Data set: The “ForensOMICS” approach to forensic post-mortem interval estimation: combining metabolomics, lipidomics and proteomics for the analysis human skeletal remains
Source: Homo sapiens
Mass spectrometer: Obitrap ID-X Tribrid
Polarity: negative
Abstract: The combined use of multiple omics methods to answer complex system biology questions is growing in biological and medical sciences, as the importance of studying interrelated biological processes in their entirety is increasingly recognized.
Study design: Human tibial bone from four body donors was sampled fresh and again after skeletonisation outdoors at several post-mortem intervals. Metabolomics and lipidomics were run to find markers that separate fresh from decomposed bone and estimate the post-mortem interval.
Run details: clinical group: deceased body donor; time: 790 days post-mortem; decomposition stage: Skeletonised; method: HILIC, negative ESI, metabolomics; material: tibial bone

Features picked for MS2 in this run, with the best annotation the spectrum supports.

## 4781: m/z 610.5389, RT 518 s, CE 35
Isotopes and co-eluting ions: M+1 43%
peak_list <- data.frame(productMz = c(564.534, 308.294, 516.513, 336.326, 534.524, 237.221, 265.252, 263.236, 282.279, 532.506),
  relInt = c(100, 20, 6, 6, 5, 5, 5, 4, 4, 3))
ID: Main product ions: 564.534 C36H70NO3-, 516.513 C35H66NO-, 308.294 C20H38NO-. The ion is C37H72NO5-. Likely class: Sphingolipids.

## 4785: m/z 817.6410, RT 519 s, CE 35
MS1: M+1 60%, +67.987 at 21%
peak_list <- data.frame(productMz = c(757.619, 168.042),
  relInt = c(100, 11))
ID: Fragment formulas: 757.619 C43H86N2O6P-, 168.042 C4H11NO4P-. [M+HCOO]- of SM 39:1;O2, C44H89N2O6P (rule-based lipid annotation).

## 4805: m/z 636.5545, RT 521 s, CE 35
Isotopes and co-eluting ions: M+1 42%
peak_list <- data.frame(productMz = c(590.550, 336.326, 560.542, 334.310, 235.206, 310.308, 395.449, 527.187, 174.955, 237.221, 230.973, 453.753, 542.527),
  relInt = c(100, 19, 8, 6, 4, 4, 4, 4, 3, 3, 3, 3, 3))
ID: Assigned ions: 590.550 C38H72NO3-, 560.542 C37H70NO2-, 336.326 C22H42NO-. The ion is C39H74NO5-. Likely class: Fatty Acyls.

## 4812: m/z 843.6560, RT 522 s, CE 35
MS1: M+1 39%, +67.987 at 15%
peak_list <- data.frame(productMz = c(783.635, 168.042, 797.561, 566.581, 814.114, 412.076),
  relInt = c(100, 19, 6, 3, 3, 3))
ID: Assigned ions: 783.635 C45H88N2O6P-, 168.042 C4H11NO4P-. Fragments are those of a sphingomyelin. Mass fits SM 41:2;O2, C46H91N2O6P, as [M+HCOO]-.

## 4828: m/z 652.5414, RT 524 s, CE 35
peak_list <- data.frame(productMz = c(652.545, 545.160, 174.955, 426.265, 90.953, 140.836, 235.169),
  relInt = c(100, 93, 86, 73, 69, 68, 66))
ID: No annotation.

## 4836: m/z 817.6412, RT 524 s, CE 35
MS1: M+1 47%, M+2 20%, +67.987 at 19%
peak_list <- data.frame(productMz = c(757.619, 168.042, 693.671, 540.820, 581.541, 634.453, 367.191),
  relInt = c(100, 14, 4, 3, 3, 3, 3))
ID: Assigned ions: 757.619 C43H86N2O6P-, 168.042 C4H11NO4P-. Fragments are those of a sphingomyelin. Mass fits SM 39:1;O2, C44H89N2O6P, as [M+HCOO]-.

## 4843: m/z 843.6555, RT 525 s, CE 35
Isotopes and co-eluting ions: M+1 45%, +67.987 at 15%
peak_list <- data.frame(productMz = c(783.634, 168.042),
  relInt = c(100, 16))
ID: Fragment formulas: 783.634 C45H88N2O6P-, 168.042 C4H11NO4P-. Fragments are those of a sphingomyelin. Mass fits SM 41:2;O2, C46H91N2O6P, as [M+HCOO]-.

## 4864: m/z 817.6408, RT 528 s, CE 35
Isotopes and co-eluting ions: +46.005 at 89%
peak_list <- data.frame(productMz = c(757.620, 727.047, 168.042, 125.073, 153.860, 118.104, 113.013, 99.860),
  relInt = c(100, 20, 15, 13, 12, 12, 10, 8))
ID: Lipid: SM 39:1;O2 (C44H89N2O6P, [M+HCOO]-).

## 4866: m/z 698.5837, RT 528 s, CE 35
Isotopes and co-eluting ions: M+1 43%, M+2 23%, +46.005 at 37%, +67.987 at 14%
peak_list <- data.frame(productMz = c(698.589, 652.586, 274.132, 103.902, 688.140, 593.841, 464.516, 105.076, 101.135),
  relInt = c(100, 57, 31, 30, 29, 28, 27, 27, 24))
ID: No annotation.

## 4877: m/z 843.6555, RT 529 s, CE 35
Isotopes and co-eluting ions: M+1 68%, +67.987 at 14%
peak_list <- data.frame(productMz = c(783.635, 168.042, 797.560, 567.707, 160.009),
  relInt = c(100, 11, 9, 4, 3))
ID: Assigned ions: 783.635 C45H88N2O6P-, 168.042 C4H11NO4P-. sphingomyelin; SM 41:2;O2; C46H91N2O6P; [M+HCOO]-.

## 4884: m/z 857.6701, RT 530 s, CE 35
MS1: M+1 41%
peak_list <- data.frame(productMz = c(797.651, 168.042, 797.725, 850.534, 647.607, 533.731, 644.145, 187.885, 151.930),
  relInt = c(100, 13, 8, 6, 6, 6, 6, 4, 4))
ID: Fragment formulas: 797.651 C46H90N2O6P-, 168.042 C4H11NO4P-. Lipid: SM 42:2;O2 (C47H93N2O6P, [M+HCOO]-).

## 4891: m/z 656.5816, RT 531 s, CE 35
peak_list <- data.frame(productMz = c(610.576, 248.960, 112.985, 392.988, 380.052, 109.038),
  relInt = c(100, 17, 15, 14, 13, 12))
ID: The ion is C39H78NO6-. Likely class: Sphingolipids.

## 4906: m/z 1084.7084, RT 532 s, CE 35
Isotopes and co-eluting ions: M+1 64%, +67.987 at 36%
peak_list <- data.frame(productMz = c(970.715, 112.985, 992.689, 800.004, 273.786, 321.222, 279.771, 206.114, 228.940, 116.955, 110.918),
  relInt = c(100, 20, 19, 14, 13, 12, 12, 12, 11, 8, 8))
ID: The ion is C56H103NNaO17-. This ion alone may not settle the call.

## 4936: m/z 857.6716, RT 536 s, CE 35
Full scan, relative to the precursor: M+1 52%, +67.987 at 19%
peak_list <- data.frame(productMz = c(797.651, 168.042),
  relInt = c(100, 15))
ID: Lipid SM 42:2;O2 (C47H93N2O6P, [M+HCOO]-); chains and positions are not fixed.

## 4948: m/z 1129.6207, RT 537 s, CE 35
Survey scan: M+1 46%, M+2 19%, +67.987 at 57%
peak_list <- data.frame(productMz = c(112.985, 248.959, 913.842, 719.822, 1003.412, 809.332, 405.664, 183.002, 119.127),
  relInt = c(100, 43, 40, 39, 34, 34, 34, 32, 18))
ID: Unknown.

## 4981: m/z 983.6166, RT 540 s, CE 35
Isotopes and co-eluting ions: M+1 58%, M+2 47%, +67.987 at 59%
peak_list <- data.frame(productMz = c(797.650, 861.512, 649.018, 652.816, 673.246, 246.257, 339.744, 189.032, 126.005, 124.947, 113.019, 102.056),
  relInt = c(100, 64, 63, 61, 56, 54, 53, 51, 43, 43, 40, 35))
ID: Not annotated.

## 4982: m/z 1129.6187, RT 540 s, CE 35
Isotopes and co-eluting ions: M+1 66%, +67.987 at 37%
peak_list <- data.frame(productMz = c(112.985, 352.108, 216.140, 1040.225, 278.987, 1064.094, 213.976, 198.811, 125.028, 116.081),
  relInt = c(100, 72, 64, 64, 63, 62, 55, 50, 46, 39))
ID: Unassigned.

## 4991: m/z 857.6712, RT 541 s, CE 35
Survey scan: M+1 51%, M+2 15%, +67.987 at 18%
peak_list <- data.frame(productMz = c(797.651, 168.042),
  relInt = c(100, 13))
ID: Main product ions: 797.651 C46H90N2O6P-, 168.042 C4H11NO4P-. Lipid SM 42:2;O2 (C47H93N2O6P, [M+HCOO]-); chains and positions are not fixed.

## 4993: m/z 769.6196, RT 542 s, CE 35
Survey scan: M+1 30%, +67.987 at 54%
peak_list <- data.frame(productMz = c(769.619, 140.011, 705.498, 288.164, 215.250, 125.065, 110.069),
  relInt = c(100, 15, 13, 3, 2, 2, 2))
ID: Not annotated.

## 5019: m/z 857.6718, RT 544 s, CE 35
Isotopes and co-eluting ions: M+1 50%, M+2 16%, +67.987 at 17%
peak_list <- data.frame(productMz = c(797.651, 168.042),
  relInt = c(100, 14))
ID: Main product ions: 797.651 C46H90N2O6P-, 168.042 C4H11NO4P-. Lipid SM 42:2;O2 (C47H93N2O6P, [M+HCOO]-); chains and positions are not fixed.

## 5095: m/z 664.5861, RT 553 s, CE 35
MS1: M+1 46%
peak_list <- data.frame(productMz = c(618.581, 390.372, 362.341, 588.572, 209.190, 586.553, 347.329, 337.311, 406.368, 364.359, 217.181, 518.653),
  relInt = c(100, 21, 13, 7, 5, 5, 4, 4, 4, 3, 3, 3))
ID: Fragments: 618.581 C40H76NO3-, 588.572 C39H74NO2-, 390.372 C26H48NO-, 362.341 C24H44NO-. The ion is C41H78NO5-.

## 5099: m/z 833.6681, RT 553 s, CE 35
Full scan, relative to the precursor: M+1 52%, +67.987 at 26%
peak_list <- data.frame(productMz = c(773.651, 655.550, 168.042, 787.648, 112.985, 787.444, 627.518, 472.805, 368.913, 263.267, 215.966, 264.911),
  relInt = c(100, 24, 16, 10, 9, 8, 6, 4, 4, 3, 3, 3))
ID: Assigned ions: 773.651 C44H90N2O6P-, 168.042 C4H11NO4P-. Lipid SM 40:0;O2 (C45H93N2O6P, [M+HCOO]-); chains and positions are not fixed.

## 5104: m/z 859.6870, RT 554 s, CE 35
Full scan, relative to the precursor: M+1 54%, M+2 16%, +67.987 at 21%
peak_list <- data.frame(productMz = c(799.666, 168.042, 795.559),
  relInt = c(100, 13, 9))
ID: Main product ions: 799.666 C46H92N2O6P-, 168.042 C4H11NO4P-. SM 42:1;O2, C47H95N2O6P, [M+HCOO]-; sphingomyelin by its class-specific fragments.

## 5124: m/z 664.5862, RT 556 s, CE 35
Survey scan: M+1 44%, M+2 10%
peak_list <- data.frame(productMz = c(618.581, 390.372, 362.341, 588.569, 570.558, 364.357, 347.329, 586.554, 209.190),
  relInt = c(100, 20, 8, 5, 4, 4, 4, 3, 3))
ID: Main product ions: 618.581 C40H76NO3-, 390.372 C26H48NO-, 362.341 C24H44NO-. The ion is C41H78NO5-.

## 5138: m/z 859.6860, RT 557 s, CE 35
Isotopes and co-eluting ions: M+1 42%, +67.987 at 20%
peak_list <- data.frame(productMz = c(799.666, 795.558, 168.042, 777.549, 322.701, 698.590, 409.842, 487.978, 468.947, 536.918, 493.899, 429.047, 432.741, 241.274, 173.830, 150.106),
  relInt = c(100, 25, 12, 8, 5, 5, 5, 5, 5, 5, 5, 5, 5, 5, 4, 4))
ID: Main product ions: 799.666 C46H92N2O6P-, 168.042 C4H11NO4P-. Fragments are those of a sphingomyelin. Mass fits SM 42:1;O2, C47H95N2O6P, as [M+HCOO]-.

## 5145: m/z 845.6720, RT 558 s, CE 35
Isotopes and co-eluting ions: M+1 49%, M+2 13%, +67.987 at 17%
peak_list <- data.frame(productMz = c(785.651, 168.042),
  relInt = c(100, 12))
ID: Main product ions: 785.651 C45H90N2O6P-, 168.042 C4H11NO4P-. Level 3: SM 41:1;O2 | C46H93N2O6P | [M+HCOO]-.

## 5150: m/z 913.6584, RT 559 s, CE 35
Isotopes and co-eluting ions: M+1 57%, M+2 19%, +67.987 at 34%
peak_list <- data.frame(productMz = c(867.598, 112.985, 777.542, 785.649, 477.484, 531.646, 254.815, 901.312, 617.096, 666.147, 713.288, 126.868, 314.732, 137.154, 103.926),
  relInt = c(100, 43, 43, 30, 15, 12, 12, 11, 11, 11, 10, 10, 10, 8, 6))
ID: The ion is C48H95N2NaO10P-. This ion alone may not settle the call.

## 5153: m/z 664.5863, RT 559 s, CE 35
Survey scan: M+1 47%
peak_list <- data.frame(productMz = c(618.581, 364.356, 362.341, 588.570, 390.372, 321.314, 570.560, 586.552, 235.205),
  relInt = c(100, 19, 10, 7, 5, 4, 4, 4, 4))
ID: Fragments: 618.581 C40H76NO3-, 364.356 C24H46NO-. The ion is C41H78NO5-.

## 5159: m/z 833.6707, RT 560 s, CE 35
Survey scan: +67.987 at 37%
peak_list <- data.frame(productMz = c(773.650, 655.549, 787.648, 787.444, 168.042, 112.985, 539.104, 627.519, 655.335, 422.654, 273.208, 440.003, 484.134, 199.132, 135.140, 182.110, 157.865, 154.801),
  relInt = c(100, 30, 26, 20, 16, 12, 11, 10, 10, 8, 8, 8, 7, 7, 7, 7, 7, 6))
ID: Assigned ions: 773.650 C44H90N2O6P-, 199.132 C11H19O3-, 168.042 C4H11NO4P-. Fragments are those of a sphingomyelin. Mass fits SM 40:0;O2, C45H93N2O6P, as [M+HCOO]-. Sum composition; the individual chains are not resolved.
